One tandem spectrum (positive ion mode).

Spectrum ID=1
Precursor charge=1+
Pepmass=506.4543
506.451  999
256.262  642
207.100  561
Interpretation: Composition C30H61NNaO3+; not identified further. This ion alone may not settle the call. Confidence 0.90. RT = 504 s Collision energy 27.
Peaks: 256.262: C16H34NO+ | 506.451: C30H61NNaO3+ (precursor)

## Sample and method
Source: Helicoverpa armigera
Instrument: Thermo Fusion Tribrid Orbitrap
Study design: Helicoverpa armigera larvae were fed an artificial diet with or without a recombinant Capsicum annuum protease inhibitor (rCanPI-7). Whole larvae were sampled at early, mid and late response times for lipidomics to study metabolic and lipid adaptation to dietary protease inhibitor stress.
Sample: material: whole larvae; method: positive mode; treatment: artificial diet with rCanPI-7 protease inhibitor; medium: artificial diet; time: early response (0.5-6 h)
Data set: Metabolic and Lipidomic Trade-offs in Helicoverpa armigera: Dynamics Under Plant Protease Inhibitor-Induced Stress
